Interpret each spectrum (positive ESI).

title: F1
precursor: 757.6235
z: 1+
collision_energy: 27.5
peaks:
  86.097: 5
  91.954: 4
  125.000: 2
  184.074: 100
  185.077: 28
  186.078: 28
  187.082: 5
sphingomyelin; SM 38:2;O2; C43H85N2O6P; [M+H]+. Eluted at 9.6 min.

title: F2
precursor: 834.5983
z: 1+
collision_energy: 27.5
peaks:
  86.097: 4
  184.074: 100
Level 3: PC 40:6 | C48H84NO8P | [M+H]+. Eluted at 9.7 min.

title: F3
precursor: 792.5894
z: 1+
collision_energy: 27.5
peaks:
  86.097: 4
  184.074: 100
ether phosphatidylcholine; PC O-38:6; C46H82NO7P; [M+H]+. Eluted at 9.7 min.

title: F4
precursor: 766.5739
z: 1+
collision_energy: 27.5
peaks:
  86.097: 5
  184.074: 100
Lipid: PC O-36:5 (C44H80NO7P, [M+H]+). Eluted at 9.7 min.

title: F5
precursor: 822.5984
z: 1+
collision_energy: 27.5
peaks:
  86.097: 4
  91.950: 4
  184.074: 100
Ion formula C47H85NO8P+; adduct and structure open. Likely class: Glycerophospholipids. (p = 0.96). Eluted at 9.7 min.

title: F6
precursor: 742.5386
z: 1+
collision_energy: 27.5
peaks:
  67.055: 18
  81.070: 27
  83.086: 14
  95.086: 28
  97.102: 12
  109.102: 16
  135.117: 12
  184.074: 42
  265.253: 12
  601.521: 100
Ion formula C41H77NO8P+; adduct and structure open. Likely class: Glycerophospholipids. (p = 1.00). Eluted at 9.8 min.

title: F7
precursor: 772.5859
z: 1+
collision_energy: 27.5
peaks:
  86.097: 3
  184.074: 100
Likely formula C43H82NO8P ([M+H]+, ion C43H83NO8P+). Likely class: Glycerophospholipids. (p = 0.99). Eluted at 9.8 min.

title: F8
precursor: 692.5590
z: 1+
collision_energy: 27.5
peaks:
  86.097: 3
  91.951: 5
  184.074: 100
[M+H]+ of PC O-30:0, C38H78NO7P. (p = 1.00). Eluted at 9.8 min.

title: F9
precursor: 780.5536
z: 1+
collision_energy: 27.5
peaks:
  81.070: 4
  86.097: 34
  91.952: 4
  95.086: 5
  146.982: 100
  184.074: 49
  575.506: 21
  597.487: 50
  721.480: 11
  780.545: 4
Likely formula C42H80NO8P ([M+Na]+, ion C42H80NNaO8P+). Likely class: Glycerophospholipids. (p = 0.98). Eluted at 9.9 min.

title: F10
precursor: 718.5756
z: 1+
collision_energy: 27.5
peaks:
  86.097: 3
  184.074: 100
Likely formula C40H80NO7P ([M+H]+, ion C40H81NO7P+). Likely class: Glycerophospholipids. (p = 0.96). Eluted at 9.9 min.

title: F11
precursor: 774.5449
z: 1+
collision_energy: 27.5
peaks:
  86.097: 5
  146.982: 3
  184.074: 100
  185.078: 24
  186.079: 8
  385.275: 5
Ion formula C45H77NO7P+; adduct and structure open. Likely class: Glycerophospholipids. (p = 0.99). Eluted at 9.9 min.

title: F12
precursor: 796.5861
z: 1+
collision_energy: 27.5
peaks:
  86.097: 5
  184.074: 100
Best ion formula, uncertain: C45H83NO8P+. Eluted at 9.9 min.

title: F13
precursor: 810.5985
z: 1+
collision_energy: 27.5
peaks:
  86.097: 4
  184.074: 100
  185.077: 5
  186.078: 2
[M+H]+ of PC 38:4, C46H84NO8P (rule-based lipid annotation). Eluted at 9.9 min.

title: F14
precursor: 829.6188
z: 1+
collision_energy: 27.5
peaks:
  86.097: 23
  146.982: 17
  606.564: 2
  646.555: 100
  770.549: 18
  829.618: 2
[M+Na]+ of SM 42:5;O2, C47H87N2O6P. (p = 0.97). Eluted at 9.9 min.

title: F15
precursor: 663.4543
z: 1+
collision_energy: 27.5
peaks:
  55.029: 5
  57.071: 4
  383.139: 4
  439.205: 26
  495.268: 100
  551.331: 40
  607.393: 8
Putatively Tris(2,4-di-tert-butylphenyl)phosphate (C42H63O4P, [M+H]+): CC(C)(C)c1ccc(OP(=O)(Oc2ccc(C(C)(C)C)cc2C(C)(C)C)Oc2ccc(C(C)(C)C)cc2C(C)(C)C)c(C(C)(C)C)c1. Class: Organic acids and derivatives / Organic phosphoric acids and derivatives. Eluted at 10.0 min.

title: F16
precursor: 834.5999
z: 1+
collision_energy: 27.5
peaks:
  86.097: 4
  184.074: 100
Assigned ions: 184.074 C5H15NO4P+, 86.097 C5H12N+. Likely formula C48H84NO8P ([M+H]+, ion C48H85NO8P+). Likely class: Glycerophospholipids. (p = 1.00). Eluted at 10.0 min.

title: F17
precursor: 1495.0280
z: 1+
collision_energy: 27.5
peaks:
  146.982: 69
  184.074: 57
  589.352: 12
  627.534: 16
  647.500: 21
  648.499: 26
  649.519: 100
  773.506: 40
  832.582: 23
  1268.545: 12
Not annotated. Eluted at 10.1 min.

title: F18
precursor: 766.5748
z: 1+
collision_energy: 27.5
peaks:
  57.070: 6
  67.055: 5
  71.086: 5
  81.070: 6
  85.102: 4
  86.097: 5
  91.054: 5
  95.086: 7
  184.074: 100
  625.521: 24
Ion formula C44H81NO7P+; adduct and structure open. Likely class: Glycerophospholipids. (p = 0.99). Eluted at 10.1 min.

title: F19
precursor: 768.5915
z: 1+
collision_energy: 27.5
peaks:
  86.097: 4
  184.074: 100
[M+H]+ of PC O-36:4, C44H82NO7P. (p = 0.93). Eluted at 10.1 min.

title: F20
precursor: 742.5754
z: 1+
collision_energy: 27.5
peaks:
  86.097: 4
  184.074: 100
Likely formula C42H80NO7P ([M+H]+, ion C42H81NO7P+). Likely class: Glycerophospholipids. (p = 0.99). Eluted at 10.1 min.

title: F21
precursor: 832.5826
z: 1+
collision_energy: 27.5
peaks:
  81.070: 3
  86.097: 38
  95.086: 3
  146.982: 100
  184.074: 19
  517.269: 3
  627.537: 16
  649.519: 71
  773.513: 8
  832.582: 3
Ion formula C46H84NNaO8P+; adduct and structure open. Likely class: Glycerophospholipids. (p = 0.97). Eluted at 10.1 min.

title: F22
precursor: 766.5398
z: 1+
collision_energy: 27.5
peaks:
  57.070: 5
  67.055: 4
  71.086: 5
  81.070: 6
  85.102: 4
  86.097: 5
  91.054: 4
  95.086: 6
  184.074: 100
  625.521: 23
Ion formula C43H77NO8P+; adduct and structure open. Likely class: Glycerophospholipids. (p = 0.98). Eluted at 10.1 min.

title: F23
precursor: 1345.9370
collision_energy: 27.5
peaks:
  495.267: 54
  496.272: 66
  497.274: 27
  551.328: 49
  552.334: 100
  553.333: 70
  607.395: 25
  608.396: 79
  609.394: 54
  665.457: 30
Unassigned. Eluted at 10.1 min.

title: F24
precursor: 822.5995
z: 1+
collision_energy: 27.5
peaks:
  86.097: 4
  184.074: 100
Best ion formula, uncertain: C47H85NO8P+. Eluted at 10.2 min.

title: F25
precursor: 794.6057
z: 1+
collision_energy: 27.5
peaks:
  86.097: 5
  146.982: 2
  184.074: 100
Likely formula C46H84NO7P ([M+H]+, ion C46H85NO7P+). Likely class: Glycerophospholipids. (p = 0.96). Eluted at 10.2 min.

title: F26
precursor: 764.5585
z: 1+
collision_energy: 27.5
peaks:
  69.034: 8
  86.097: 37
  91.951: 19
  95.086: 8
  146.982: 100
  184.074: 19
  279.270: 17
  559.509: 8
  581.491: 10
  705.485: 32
Likely formula C42H80NO7P ([M+Na]+, ion C42H80NNaO7P+). Likely class: Glycerophospholipids. (p = 0.92). Eluted at 10.2 min.

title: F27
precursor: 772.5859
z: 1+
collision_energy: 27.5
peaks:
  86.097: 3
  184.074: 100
Likely formula C43H82NO8P ([M+H]+, ion C43H83NO8P+). Likely class: Glycerophospholipids. (p = 0.99). Eluted at 10.2 min.

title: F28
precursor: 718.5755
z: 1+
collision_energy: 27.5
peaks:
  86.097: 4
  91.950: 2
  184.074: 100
[M+H]+ of PC O-32:1, C40H80NO7P (rule-based lipid annotation). Eluted at 10.3 min.

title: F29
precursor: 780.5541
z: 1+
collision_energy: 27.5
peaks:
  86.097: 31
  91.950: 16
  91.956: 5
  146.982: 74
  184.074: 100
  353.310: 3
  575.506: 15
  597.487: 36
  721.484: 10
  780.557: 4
Ion formula C42H80NNaO8P+; adduct and structure open. Likely class: Glycerophospholipids. This ion alone may not settle the call. (p = 0.95). Eluted at 10.3 min.

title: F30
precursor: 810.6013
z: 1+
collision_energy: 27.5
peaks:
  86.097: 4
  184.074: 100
Main product ions: 184.074 C5H15NO4P+, 86.097 C5H12N+. Likely formula C46H84NO8P ([M+H]+, ion C46H85NO8P+). Likely class: Glycerophospholipids. (p = 1.00). Eluted at 10.3 min.

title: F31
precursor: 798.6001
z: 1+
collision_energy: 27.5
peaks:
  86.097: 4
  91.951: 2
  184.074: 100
Ion formula C45H85NO8P+; adduct and structure open. Likely class: Glycerophospholipids. (p = 1.00). Eluted at 10.3 min.

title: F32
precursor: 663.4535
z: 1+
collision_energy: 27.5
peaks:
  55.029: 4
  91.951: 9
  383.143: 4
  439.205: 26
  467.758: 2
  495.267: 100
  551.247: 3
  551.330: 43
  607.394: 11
[M+H]+, C42H63O4P, CC(C)(C)c1ccc(OP(=O)(Oc2ccc(C(C)(C)C)cc2C(C)(C)C)Oc2ccc(C(C)(C)C)cc2C(C)(C)C)c(C(C)(C)C)c1, Tris(2,4-di-tert-butylphenyl)phosphate [level 2]. (Organic phosphoric acids and derivatives). Eluted at 10.4 min.

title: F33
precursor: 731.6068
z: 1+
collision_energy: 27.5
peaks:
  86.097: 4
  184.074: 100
sphingomyelin; SM 36:1;O2; C41H83N2O6P; [M+H]+. Eluted at 10.4 min.

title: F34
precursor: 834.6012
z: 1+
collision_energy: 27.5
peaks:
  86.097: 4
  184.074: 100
Assigned ions: 184.074 C5H15NO4P+, 86.097 C5H12N+. Level 3: PC 40:6 | C48H84NO8P | [M+H]+. Eluted at 10.4 min.

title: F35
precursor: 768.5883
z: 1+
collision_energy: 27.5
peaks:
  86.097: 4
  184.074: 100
Fragment formulas: 184.074 C5H15NO4P+, 86.097 C5H12N+. ether phosphatidylcholine; PC O-36:4; C44H82NO7P; [M+H]+. Eluted at 10.5 min.

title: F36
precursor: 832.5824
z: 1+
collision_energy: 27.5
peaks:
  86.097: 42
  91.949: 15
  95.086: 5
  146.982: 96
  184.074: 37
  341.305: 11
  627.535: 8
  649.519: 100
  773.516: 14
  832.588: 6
Assigned ions: 773.516 C43H75NaO8P+, 146.982 C2H5NaO4P+, 86.097 C5H12N+. Likely formula C46H84NO8P ([M+Na]+, ion C46H84NNaO8P+). Likely class: Glycerophospholipids. (p = 0.96). Eluted at 10.5 min.

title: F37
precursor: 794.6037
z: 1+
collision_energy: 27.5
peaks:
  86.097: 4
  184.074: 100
Level 3: PC O-38:5 | C46H84NO7P | [M+H]+. Eluted at 10.6 min.

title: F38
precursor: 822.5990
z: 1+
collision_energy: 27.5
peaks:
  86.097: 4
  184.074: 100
Main product ions: 184.074 C5H15NO4P+, 86.097 C5H12N+. Best ion formula, uncertain: C47H85NO8P+. Eluted at 10.6 min.

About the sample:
Species: Mus musculus
MS platform: Thermo Q Exactive Orbitrap
Run details: medium: high-fat diet; material: blood plasma; treatment: dimethyl fumarate; diet: HFD; chromatography: Reversed phase; Thermo Acclaim C30 (150 x 2.1mm,3um); sample source: Plasma
Dataset: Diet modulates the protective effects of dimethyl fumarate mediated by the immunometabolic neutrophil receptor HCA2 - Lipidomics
